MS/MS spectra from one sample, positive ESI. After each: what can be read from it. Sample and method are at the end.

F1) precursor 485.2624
69.0699; 3
84.0444; 40 C4H6NO+
86.0964; 58 C5H12N+
102.0549; 54 C4H8NO2+
129.0659; 11 C5H9N2O2+
130.0500; 4 C5H8NO3+
132.1019; 17 C6H14NO2+
141.0659; 5 C6H9N2O2+
197.1286; 100 C10H17N2O2+
225.1238; 18 C11H17N2O3+
243.1344; 38 C11H19N2O4+
261.1450; 2
326.1714; 4
354.1663; 7 C16H24N3O6+
C22H37N4O8+; most likely C22H36N4O8 as [M+H]+. No structure assigned. Class: Polypeptides. Eluted at 309 s.

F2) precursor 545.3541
72.0807; 2
87.0440; 15 C4H7O2+
89.0596; 100 C4H9O2+
98.0600; 2
101.0597; 6 C5H9O2+
103.0753; 5 C5H11O2+
131.0703; 3
133.0860; 52
147.1018; 7 C7H15O3+
177.1127; 7 C8H17O4+
191.1285; 2
294.1751; 2
Composition C25H53O12+; not identified further. Class: Organooxygen compounds. Eluted at 310 s.

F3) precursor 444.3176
72.0806; 3
87.0439; 11 C4H7O2+
89.0595; 100 C4H9O2+
101.0595; 9 C5H9O2+
103.0752; 26 C5H11O2+
131.0703; 2
133.0859; 39
147.1015; 14 C7H15O3+
161.1172; 4
177.1124; 3
191.1281; 8 C9H19O4+
205.1439; 4 C10H21O4+
209.1390; 2
249.1700; 2
427.2924; 2
C20H46NO9+; most likely C20H42O9 as [M+NH4]+. No structure assigned. Class: Organooxygen compounds. Eluted at 311 s.

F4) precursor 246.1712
55.0178; 2 C3H3O+
55.0542; 16 C4H7+
69.0334; 5 C4H5O+
86.0600; 100 C4H8NO+
87.0440; 12 C4H7O2+
97.1012; 5 C7H13+
104.0706; 11 C4H10NO2+
125.0962; 2 C8H13O+
130.0501; 5 C5H8NO3+
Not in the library, but it fragments like 3-hydroxynonanoyl GABA (CCCCCCC(O)CC(=O)NCCCC(=O)O) offset by -14.0157 = -CH2. Likely C12H23NO4, observed as [M+H]+. Most simply one CH2 fewer (demethylated form or lower homolog), position undetermined. The link is tentative. Eluted at 312 s.

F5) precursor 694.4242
84.0807; 3
87.0439; 22 C4H7O2+
89.0596; 41 C4H9O2+
98.0599; 3
103.0389; 100 C4H7O3+
103.0752; 4
117.0545; 3
117.0910; 2
131.0703; 5 C6H11O3+
133.0859; 26
147.0652; 7 C6H11O4+
163.0966; 2
175.0964; 2
177.1125; 5 C8H17O4+
191.0917; 3
207.1232; 3
235.1186; 3
C30H64NO16+; most likely C30H60O16 as [M+NH4]+. No structure assigned. Class: Carboxylic acids and derivatives. Eluted at 314 s.
Chance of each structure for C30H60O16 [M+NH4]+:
- CCOC(=O)COCCOCCOCCOCCOCCOCCOCCOCCOCCOCCOCCOCCOCCO (in silico): 0.11
- COCCOCCOCCOCCOCCOCCOCCOCCOCCOCCOCCOCCOCCOCC(=O)OC: 0.04
- none of these: 0.85

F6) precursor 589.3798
87.0440; 19 C4H7O2+
89.0597; 100 C4H9O2+
98.0601; 3
101.0597; 6 C5H9O2+
103.0753; 6 C5H11O2+
129.0910; 2
131.0705; 4
133.0860; 45
147.1018; 8 C7H15O3+
177.1126; 6 C8H17O4+
191.1282; 2
Composition C27H57O13+; not identified further. Class: Organooxygen compounds. Eluted at 316 s.

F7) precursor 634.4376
84.0813; 2
86.0969; 5
87.0446; 16 C4H7O2+
89.0602; 100 C4H9O2+
98.0606; 4
101.0603; 5 C5H9O2+
103.0760; 7 C5H11O2+
120.0816; 12
131.0713; 4
133.0868; 58
147.1027; 9
175.0978; 2
177.1136; 10
191.1295; 6
208.1358; 2
221.1405; 3
235.1569; 2
279.1826; 2
589.3853; 3
634.4439; 7 precursor
C29H64NO13+; most likely C29H60O13 as [M+NH4]+. No structure assigned. Class: Organooxygen compounds. Eluted at 316 s.

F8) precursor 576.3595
87.0440; 31 C4H7O2+
89.0596; 28 C4H9O2+
101.0597; 3
103.0389; 100 C4H7O3+
103.0753; 4
117.0546; 9 C5H9O3+
131.0704; 2
133.0860; 16
147.0654; 9 C6H11O4+
147.1017; 2
177.1127; 3
191.0916; 2
C25H54NO13+; most likely C25H50O13 as [M+NH4]+. No structure assigned. Eluted at 316 s.

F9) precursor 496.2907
70.0650; 36 C4H8N+
72.0807; 32 C4H10N+
74.0599; 100 C3H8NO+
84.0806; 64 C5H10N+
93.0699; 18 C7H9+
95.0491; 15 C6H7O+
98.0600; 95 C5H8NO+
99.0439; 23 C5H7O2+
107.0855; 19 C8H11+
110.0964; 33 C7H12N+
119.0855; 22 C9H11+
128.1070; 100 C7H14NO+
141.0546; 17 C7H9O3+
145.1013; 16 C11H13+
147.1169; 22 C11H15+
154.0863; 24 C8H12NO2+
159.1169; 20 C12H15+
161.1325; 16 C12H17+
180.1389; 24 C11H18NO+
185.1328; 21 C14H17+
208.1338; 23 C12H18NO2+
226.1450; 16
236.2015; 18 C15H26NO+
316.2286; 48 C20H30NO2+
334.2389; 15 C20H32NO3+
398.2615; 23
460.2709; 18 C26H38NO6+
478.2809; 40 C26H40NO7+
Composition C26H42NO8+; not identified further. Eluted at 317 s.

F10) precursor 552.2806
81.0335; 8 C5H5O+
93.0699; 8 C7H9+
95.0491; 11 C6H7O+
98.0601; 58 C5H8NO+
99.0441; 25 C5H7O2+
107.0855; 13 C8H11+
110.0965; 39 C7H12N+
128.1070; 44 C7H14NO+
135.0806; 12 C9H11O+
136.0758; 9 C8H10NO+
141.0547; 9 C7H9O3+
145.1013; 8 C11H13+
154.0863; 54 C8H12NO2+
157.0497; 8 C7H9O4+
159.1170; 7 C12H15+
170.1176; 9 C9H16NO2+
173.1327; 10 C13H17+
180.1385; 15 C11H18NO+
208.1335; 38 C12H18NO2+
250.1442; 12 C14H20NO3+
268.1549; 44 C14H22NO4+
304.1907; 9 C18H26NO3+
306.2072; 8 C18H28NO3+
334.2017; 12 C19H28NO4+
394.2233; 11 C21H32NO6+
474.2483; 25 C26H36NO7+
492.2588; 100 C26H38NO8+
552.2803; 18 precursor
Composition C28H42NO10+; not identified further. Eluted at 318 s.

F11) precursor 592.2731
87.0434; 4 C4H7O2+
89.0591; 9 C4H9O2+
98.0594; 9 C5H8NO+
99.0435; 4 C5H7O2+
133.0852; 5
208.1326; 11 C12H18NO2+
274.1418; 4 C14H21NNaO3+
304.1511; 5 C15H23NNaO4+
328.1878; 5 C18H27NNaO3+
344.1829; 17 C18H27NNaO4+
374.1941; 18 C19H29NNaO5+
382.1985; 4 C21H29NNaO4+
388.2111; 3
404.2048; 9 C20H31NNaO6+
426.1900; 6 C22H29NNaO6+
434.2163; 13
435.1974; 3 C21H32NaO8+
444.1993; 13 C22H31NNaO7+
452.2404; 8 C25H35NNaO5+
462.2098; 41 C22H33NNaO8+
470.2509; 6 C25H37NNaO6+
492.2592; 4
496.2294; 4
512.2621; 3 C27H39NNaO7+
514.2406; 9 C26H37NNaO8+
532.2512; 38 C26H39NNaO9+
574.2625; 8 C28H41NNaO10+
592.2733; 100 precursor
C28H43NNaO11+; most likely C28H43NO11 as [M+Na]+. No structure assigned. Eluted at 318 s.

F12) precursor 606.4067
87.0438; 16 C4H7O2+
89.0594; 100 C4H9O2+
101.0595; 5 C5H9O2+
103.0751; 5 C5H11O2+
131.0702; 3
133.0858; 57
147.1015; 7 C7H15O3+
175.0966; 2
177.1123; 11 C8H17O4+
191.1279; 4
221.1388; 3
235.1544; 2
C27H60NO13+; most likely C27H56O13 as [M+NH4]+. No structure assigned. Class: Organooxygen compounds. Eluted at 318 s.

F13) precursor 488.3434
87.0441; 11 C4H7O2+
89.0598; 100 C4H9O2+
101.0598; 8 C5H9O2+
103.0755; 21 C5H11O2+
131.0704; 3
133.0860; 49
147.1017; 14 C7H15O3+
161.1173; 2
177.1123; 5 C8H17O4+
191.1280; 8 C9H19O4+
205.1437; 4
235.1544; 3
249.1698; 2
C22H50NO10+; most likely C22H46O10 as [M+NH4]+. No structure assigned. Class: Organooxygen compounds. Eluted at 319 s.
Chance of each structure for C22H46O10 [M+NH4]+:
- CCCOCCOCCOCCOCCOCCOCCOCCOCCOCCOC: 0.28
- COCCOCCOCCOCCOCCOCCOCCOCCOCCOC(C)C: 0.11
- none of these: 0.61

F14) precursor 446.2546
69.0702; 13 C5H9+
70.0655; 48 C4H8N+
72.0812; 14 C4H10N+
74.0604; 71 C3H8NO+
81.0339; 13 C5H5O+
87.0447; 12 C4H7O2+
89.0602; 82
95.0498; 12 C6H7O+
98.0606; 100 C5H8NO+
99.0446; 22 C5H7O2+
105.0706; 14 C8H9+
110.0971; 36 C7H12N+
119.0865; 20 C9H11+
126.0922; 12 C7H12NO+
128.1079; 83 C7H14NO+
131.0865; 15 C10H11+
133.0868; 38
133.1019; 13
140.1080; 20 C8H14NO+
145.1025; 13
154.0875; 30
157.1028; 13
162.0925; 17
208.1353; 13
330.2096; 17
348.2201; 19
428.2485; 13
446.2589; 37 precursor
Composition C25H36NO6+; not identified further. Eluted at 321 s.

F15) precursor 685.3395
84.0806; 28 C5H10N+
86.0603; 7 C4H8NO+
86.0963; 55 C5H12N+
89.1074; 6 C4H13N2+
98.0599; 18 C5H8NO+
102.1091; 6
115.0871; 6 C5H11N2O+
122.0718; 7
129.1024; 17 C6H13N2O+
201.1238; 56 C9H17N2O3+
226.1557; 24
229.1186; 20
352.1881; 8
426.2459; 6 C26H33FNO3+
438.3081; 7
441.2335; 6
465.2703; 14
511.2805; 15
552.3071; 7 C31H42N3O6+
562.2864; 6 C36H37FN3O2+
580.2953; 12
598.3083; 48
631.2993; 6
658.1568; 6
667.3312; 14 C39H44FN4O5+
685.3430; 100 precursor
Ion C39H46FN4O6+; neutral C39H45FN4O6, RDBE 19; structure open. Eluted at 321 s.

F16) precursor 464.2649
70.0656; 32 C4H8N+
72.0812; 16 C4H10N+
74.0605; 94 C3H8NO+
81.0339; 11 C5H5O+
81.0704; 12 C6H9+
95.0498; 14 C6H7O+
98.0607; 100 C5H8NO+
99.0447; 20 C5H7O2+
105.0706; 10 C8H9+
107.0863; 14 C8H11+
110.0972; 33 C7H12N+
116.0714; 12 C5H10NO2+
119.0860; 13 C9H11+
128.1079; 85 C7H14NO+
131.0862; 12 C10H11+
133.1023; 12
143.0865; 11 C11H11+
145.1024; 19
154.0875; 26
162.0926; 12
180.1397; 10
195.1184; 13
208.1350; 15
226.1456; 14
330.2086; 10
348.2229; 14
446.2599; 35
464.2627; 21 precursor
Composition C25H38NO7+; not identified further. Eluted at 322 s.

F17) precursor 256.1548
55.0543; 15 C4H7+
69.0336; 4 C4H5O+
70.0652; 11 C4H8N+
71.0492; 10 C4H7O+
81.0336; 8 C5H5O+
81.0700; 14 C6H9+
85.0649; 17 C5H9O+
98.0602; 100 C5H8NO+
98.0965; 7 C6H12N+
99.0442; 33 C5H7O2+
99.0806; 81 C6H11O+
108.0809; 9 C7H10N+
109.0650; 6 C7H9O+
111.0807; 10 C7H11O+
122.0967; 5 C8H12N+
126.0916; 61 C7H12NO+
127.0756; 12 C7H11O2+
136.1124; 5 C9H14N+
141.0913; 6 C8H13O2+
150.0917; 23 C9H12NO+
150.1281; 5 C10H16N+
158.1179; 7 C8H16NO2+
164.1074; 4
178.1232; 30 C11H16NO+
206.1182; 16 C12H16NO2+
224.1289; 11 C12H18NO3+
238.1445; 6 C13H20NO3+
256.1551; 26 precursor
Composition C13H22NO4+; not identified further. Eluted at 322 s.

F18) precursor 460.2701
70.0648; 12 C4H8N+
72.0805; 13 C4H10N+
74.0597; 17 C3H8NO+
79.0539; 10 C6H7+
81.0695; 13 C6H9+
86.0961; 24 C5H12N+
89.0594; 11
93.0695; 15 C7H9+
95.0488; 12 C6H7O+
98.0597; 100 C5H8NO+
99.0436; 10 C5H7O2+
105.0694; 13 C8H9+
107.0487; 9 C7H7O+
107.0852; 16 C8H11+
109.0645; 9 C7H9O+
110.0960; 12 C7H12N+
119.0851; 13 C9H11+
121.1008; 9 C9H13+
128.1066; 26 C7H14NO+
131.0850; 12 C10H11+
143.0849; 10 C11H11+
145.1010; 15 C11H13+
150.0910; 17 C9H12NO+
154.0860; 34 C8H12NO2+
157.1008; 10 C12H13+
159.1165; 13 C12H15+
208.1331; 37 C12H18NO2+
460.2696; 95 precursor
Composition C26H38NO6+; not identified further. Eluted at 323 s.

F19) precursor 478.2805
70.0651; 29 C4H8N+
72.0807; 11 C4H10N+
74.0599; 31 C3H8NO+
81.0334; 14 C5H5O+
81.0699; 11 C6H9+
95.0490; 10 C6H7O+
98.0600; 100 C5H8NO+
99.0438; 16 C5H7O2+
107.0855; 19 C8H11+
110.0965; 18 C7H12N+
119.0855; 15 C9H11+
121.0647; 11 C8H9O+
121.1014; 12 C9H13+
128.1070; 45 C7H14NO+
133.1015; 10
145.1015; 15 C11H13+
147.1169; 10 C11H15+
150.0915; 17 C9H12NO+
154.0866; 40 C8H12NO2+
159.1172; 20 C12H15+
165.0549; 10 C9H9O3+
180.1389; 15 C11H18NO+
208.1340; 27 C12H18NO2+
316.2305; 23
362.2340; 9 C21H32NO4+
380.2483; 17
460.2733; 28
478.2822; 82 precursor
Composition C26H40NO7+; not identified further. Eluted at 323 s.

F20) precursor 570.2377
98.0600; 36 C5H8NO+
99.0440; 9 C5H7O2+
107.0855; 5 C8H11+
110.0964; 7 C7H12N+
123.0805; 4 C8H11O+
126.0914; 9 C7H12NO+
128.1070; 8 C7H14NO+
136.0758; 5 C8H10NO+
150.0914; 7 C9H12NO+
153.0549; 5 C8H9O3+
154.0863; 19 C8H12NO2+
180.1384; 5 C11H18NO+
185.0963; 6 C13H13O+
208.1335; 14 C12H18NO2+
224.1284; 7 C12H18NO3+
252.1596; 5 C14H22NO3+
268.1551; 15 C14H22NO4+
292.1920; 5 C17H26NO3+
304.1915; 7 C18H26NO3+
394.2379; 16 C25H32NO3+
410.2341; 7 C25H32NO4+
412.2492; 100 C25H34NO4+
428.2442; 9 C25H34NO5+
430.2595; 11 C25H36NO5+
472.2696; 12 C27H38NO6+
474.2485; 5 C26H36NO7+
492.2594; 14 C26H38NO8+
510.2696; 11 C26H40NO9+
Composition C27H40NO10S+; not identified further. Eluted at 324 s.

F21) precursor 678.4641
84.0807; 5
87.0440; 17 C4H7O2+
89.0596; 100 C4H9O2+
98.0599; 2
101.0598; 5 C5H9O2+
103.0754; 6 C5H11O2+
129.0909; 2
131.0704; 4 C6H11O3+
133.0860; 64
147.1017; 6 C7H15O3+
175.0970; 3
177.1126; 13 C8H17O4+
191.1283; 4
221.1390; 3
235.1547; 3
499.1333; 2
660.2523; 4
678.4667; 8 precursor
C31H68NO14+; most likely C31H64O14 as [M+NH4]+. No structure assigned. Eluted at 325 s.

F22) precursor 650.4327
87.0438; 17 C4H7O2+
89.0595; 100 C4H9O2+
101.0595; 5 C5H9O2+
103.0752; 5 C5H11O2+
131.0702; 4 C6H11O3+
133.0858; 62
147.1015; 7 C7H15O3+
175.0966; 2
177.1123; 12 C8H17O4+
191.1280; 4
221.1388; 3
C29H64NO14+; most likely C29H60O14 as [M+NH4]+. No structure assigned. Class: Organooxygen compounds. Eluted at 325 s.

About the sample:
Sample origin: Burkholderia
Acquired on: Orbitrap ID-X
Extract: XAD resin
Method: Orbitrap ID-X LC-MS/MS
Dataset: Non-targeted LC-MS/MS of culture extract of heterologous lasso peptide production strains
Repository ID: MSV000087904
